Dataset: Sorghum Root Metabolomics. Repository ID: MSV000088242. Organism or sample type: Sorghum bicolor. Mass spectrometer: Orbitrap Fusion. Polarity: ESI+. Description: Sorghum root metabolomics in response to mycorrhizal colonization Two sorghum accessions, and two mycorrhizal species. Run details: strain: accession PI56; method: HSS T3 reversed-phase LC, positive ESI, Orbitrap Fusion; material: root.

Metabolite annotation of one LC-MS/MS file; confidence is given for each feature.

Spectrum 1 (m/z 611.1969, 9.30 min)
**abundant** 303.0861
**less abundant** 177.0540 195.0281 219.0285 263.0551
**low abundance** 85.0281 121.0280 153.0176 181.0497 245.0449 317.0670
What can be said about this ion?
Assigned ions: 303.0861 C16H15O6+, 263.0551 C13H11O6+, 219.0285 C11H7O5+, 195.0281 C9H7O5+, 177.0540 C10H9O3+, 153.0176 C7H5O4+. [M+H]+ of C28H34O15. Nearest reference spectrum Neohesperidin, Oc1cc(OC2OC(CO)C(O)C(O)C2OC2OC(C)C(O)C(O)C2O)cc2c1C(=O)CC(c1ccc(OC)c(O)c1)O2; the fit is partial, so an isomer is as likely. Ambiguous: Hesperidin (COc1ccc(C2CC(=O)c3c(O)cc(OC4OC(COC5OC(C)C(O)C(O)C5O)C(O)C(O)C4O)cc3O2)cc1O) fits too. Belongs to Flavonoids.

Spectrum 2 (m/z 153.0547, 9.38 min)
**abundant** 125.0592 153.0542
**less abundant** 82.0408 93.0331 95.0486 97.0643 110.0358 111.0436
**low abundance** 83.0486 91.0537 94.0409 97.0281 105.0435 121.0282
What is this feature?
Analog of Penicillic acid (C=C(C)C(=O)C(=CC(=O)O)OC); mass difference -18.0106, -H2O. That gives C8H9O3+. The formula is firmer than the structure.

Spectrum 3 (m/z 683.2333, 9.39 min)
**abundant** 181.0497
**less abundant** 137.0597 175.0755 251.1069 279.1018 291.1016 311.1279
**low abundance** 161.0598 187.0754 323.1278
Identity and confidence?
Ion formula C35H39O14+; adduct and structure open.

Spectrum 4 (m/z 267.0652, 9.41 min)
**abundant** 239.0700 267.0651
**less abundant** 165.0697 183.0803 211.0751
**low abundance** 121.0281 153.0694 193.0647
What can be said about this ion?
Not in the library, but it fragments like 1-Hydroxyanthraquinone (O=C1c2ccccc2C(=O)c2c(O)cccc21) offset by +42.0106 = +C2H2O. That gives C16H10O4 ([M+H]+). The link is tentative.

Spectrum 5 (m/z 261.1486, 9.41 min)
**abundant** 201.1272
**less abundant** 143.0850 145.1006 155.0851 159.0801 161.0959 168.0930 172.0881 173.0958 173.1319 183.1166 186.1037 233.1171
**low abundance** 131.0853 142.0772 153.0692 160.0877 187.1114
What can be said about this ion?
Peaks explained: 201.1272 C14H17O+, 183.1166 C14H15+, 173.0958 C12H13O+, 159.0801 C11H11O+. Ion formula C16H21O3+; adduct and structure open.

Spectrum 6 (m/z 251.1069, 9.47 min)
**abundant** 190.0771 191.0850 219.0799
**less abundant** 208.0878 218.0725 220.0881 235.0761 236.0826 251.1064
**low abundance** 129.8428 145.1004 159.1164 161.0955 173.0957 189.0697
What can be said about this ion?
Assigned ions: 219.0799 C16H11O+, 191.0850 C15H11+, 189.0697 C15H9+. Ion formula C17H15O2+; adduct and structure open.

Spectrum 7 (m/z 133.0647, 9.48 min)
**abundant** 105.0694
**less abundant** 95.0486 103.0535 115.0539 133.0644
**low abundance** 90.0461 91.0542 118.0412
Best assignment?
Main product ions: 105.0694 C8H9+, 103.0535 C8H7+. Ion formula C9H9O+; adduct and structure open.

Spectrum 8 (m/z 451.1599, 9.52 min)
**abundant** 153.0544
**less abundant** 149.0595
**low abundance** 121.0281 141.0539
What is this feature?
Ion formula C22H27O10+; adduct and structure open. Likely class: Flavonoids.

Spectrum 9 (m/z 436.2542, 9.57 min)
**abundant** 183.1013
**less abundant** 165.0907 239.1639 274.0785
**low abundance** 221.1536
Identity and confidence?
Ion C20H38NO9+, likely [M+NH4]+ of C20H34O9; structure open.

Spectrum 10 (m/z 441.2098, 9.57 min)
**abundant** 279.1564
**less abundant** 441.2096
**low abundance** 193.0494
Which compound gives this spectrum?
Ion C20H34NaO9+, likely [M+Na]+ of C20H34O9; structure open. This ion alone may not settle the call.

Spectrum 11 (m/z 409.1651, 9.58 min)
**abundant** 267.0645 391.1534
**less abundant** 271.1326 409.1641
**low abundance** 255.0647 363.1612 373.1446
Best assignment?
Ion formula C24H25O6+; adduct and structure open.

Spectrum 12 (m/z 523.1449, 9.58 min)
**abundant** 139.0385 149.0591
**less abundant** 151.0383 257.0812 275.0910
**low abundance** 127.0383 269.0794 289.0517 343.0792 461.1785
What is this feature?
Ion C24H27O13+, likely [M+H]+ of C24H26O13; structure open. Likely class: Flavonoids.
Ranked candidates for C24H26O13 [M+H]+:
- O=C(O)CC(=O)OCC1OC(Oc2cc(O)c3c(c2)OC(c2ccc(O)cc2)C(O)C3)C(O)C(O)C1O (in silico) 0.13
- O=C(O)CC(=O)OCC1OC(OC2Cc3c(O)cc(O)cc3OC2c2ccc(O)cc2)C(O)C(O)C1O (in silico) 0.04
- something else 0.83

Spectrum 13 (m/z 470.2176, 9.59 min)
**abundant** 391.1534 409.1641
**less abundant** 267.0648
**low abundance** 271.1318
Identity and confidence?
Main product ions: 409.1641 C24H25O6+, 391.1534 C24H23O5+. C26H32NO7+ fits the precursor and fragments; [M+H]+ of C26H31NO7. Structure not assigned.

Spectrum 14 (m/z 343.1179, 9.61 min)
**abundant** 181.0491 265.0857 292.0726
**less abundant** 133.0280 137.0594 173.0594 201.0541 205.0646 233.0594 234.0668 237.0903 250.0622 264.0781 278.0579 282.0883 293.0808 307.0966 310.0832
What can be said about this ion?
Ion C19H19O6+, likely [M+H]+ of C19H18O6; structure open.
Ranked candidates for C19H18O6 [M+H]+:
- Decarboxylated 8,5'-diferulic acid, COc1cc(C=Cc2cc(C=CC(=O)O)cc(OC)c2O)ccc1O 0.14
- COc1cc(C=Cc2cc(O)c(OC)cc2C=CC(=O)O)ccc1O 0.08
- something else 0.78

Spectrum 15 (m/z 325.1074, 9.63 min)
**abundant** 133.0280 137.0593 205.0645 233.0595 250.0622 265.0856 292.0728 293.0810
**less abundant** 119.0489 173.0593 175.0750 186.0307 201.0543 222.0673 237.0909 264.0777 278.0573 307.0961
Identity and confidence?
Ion formula C19H17O5+; adduct and structure open.

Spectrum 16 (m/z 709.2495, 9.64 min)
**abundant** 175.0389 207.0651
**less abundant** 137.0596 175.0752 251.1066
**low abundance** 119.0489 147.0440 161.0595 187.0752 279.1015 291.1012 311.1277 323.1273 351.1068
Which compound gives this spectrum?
Main product ions: 251.1066 C17H15O2+, 207.0651 C11H11O4+, 175.0752 C11H11O2+, 175.0389 C10H7O3+, 147.0440 C9H7O2+, 137.0596 C8H9O2+. Ion formula C37H41O14+; adduct and structure open. Likely class: 2-arylbenzofuran flavonoids.

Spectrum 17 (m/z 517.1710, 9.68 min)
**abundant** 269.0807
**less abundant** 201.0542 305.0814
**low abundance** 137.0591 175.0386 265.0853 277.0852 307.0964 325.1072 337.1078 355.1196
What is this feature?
Ion formula C26H29O11+; adduct and structure open.

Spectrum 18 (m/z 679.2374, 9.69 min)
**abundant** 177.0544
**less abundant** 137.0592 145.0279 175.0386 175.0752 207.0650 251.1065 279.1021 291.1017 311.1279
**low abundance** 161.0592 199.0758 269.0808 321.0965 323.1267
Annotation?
Fragments: 177.0544 C10H9O3+, 145.0279 C9H5O2+. Ion formula C36H39O13+; adduct and structure open.

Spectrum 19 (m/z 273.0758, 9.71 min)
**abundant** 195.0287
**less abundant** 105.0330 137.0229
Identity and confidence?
Ion C15H13O5+, likely [M+H]+ of C15H12O5; structure open. Likely class: Benzene and substituted derivatives.
Ranked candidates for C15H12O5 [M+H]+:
- 2-(4-benzoyl-3-hydroxyphenoxy)acetic acid, O=C(O)COc1ccc(C(=O)c2ccccc2)c(O)c1 (in silico) 0.18
- 1-(2-benzoyl-3,5-dihydroxyphenyl)-2-hydroxyethanone, O=C(CO)c1cc(O)cc(O)c1C(=O)c1ccccc1 0.11
- something else 0.71

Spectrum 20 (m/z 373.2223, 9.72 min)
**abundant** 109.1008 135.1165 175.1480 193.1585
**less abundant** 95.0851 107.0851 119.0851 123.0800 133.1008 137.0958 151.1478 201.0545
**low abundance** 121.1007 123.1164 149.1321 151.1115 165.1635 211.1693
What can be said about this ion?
Ion C19H33O7+, likely [M+H]+ of C19H32O7; structure open. Likely class: Fatty Acyls.

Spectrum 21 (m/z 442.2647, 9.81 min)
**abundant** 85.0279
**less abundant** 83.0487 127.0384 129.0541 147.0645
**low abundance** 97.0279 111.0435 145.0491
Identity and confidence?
Ion C19H40NO10+, likely [M+NH4]+ of C19H36O10; structure open. Likely class: Fatty Acyls.

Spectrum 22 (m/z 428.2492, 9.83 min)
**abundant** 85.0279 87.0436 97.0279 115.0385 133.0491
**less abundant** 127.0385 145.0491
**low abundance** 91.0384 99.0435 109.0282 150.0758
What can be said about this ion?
Fragments: 115.0385 C5H7O3+, 97.0279 C5H5O2+, 85.0279 C4H5O2+. Ion C18H38NO10+, likely [M+NH4]+ of C18H34O10; structure open. Likely class: Fatty Acyls.

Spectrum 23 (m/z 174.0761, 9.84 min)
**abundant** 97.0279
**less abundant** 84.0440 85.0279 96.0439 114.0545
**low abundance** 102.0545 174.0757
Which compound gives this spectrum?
Ion formula C7H12NO4+; adduct and structure open. Likely class: Organooxygen compounds.

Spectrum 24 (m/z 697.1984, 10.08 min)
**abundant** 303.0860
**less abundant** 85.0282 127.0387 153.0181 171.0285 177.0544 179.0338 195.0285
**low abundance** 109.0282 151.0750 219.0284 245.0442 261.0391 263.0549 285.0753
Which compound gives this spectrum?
Main product ions: 303.0860 C16H15O6+, 177.0544 C10H9O3+, 171.0285 C7H7O5+, 153.0181 C7H5O4+. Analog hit: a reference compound | COc1cc(C2CC(=O)c3c(O)cc(OC4OC(COC(=O)CC(C)(O)CC(=O)O)C(O)C(O)C4OC4OC(C)C(O)C(O)C4O)cc3O2)ccc1O | [M+H]+ | delta -58.0419 | -C3H6O. Formula C31H36O18, [M+H]+. The scaffold is a hypothesis.

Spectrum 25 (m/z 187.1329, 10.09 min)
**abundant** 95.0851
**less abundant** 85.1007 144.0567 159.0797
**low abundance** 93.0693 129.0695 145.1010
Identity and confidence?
Ion formula C10H19O3+; adduct and structure open.

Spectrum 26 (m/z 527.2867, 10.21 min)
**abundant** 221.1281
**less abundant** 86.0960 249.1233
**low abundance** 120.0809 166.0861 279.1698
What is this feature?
Ion C28H39N4O6+, likely [M+H]+ of C28H38N4O6; structure open. Likely class: Polypeptides.
Ranked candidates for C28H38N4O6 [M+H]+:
- CC(C)CC(NC(=O)C(Cc1ccccc1)NC(=O)C(N)C(C)O)C(=O)NC(Cc1ccccc1)C(=O)O (in silico) 0.09
- CCC(C)C(NC(=O)C(Cc1ccccc1)NC(=O)C(N)C(C)O)C(=O)NC(Cc1ccccc1)C(=O)O (in silico) 0.08
- something else 0.83

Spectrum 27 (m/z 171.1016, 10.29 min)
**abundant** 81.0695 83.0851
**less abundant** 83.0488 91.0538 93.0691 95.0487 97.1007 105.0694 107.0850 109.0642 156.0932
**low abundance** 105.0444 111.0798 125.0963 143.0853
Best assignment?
Ion formula C9H15O3+; adduct and structure open.

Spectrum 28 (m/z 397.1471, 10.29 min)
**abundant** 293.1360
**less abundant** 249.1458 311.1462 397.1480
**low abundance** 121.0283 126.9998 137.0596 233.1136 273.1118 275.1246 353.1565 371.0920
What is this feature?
Ion formula C17H26NaO9+; adduct and structure open. May be an in-source fragment.

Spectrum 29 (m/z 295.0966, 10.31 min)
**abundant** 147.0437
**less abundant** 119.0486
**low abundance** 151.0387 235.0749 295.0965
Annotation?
Ion formula C18H15O4+; adduct and structure open.
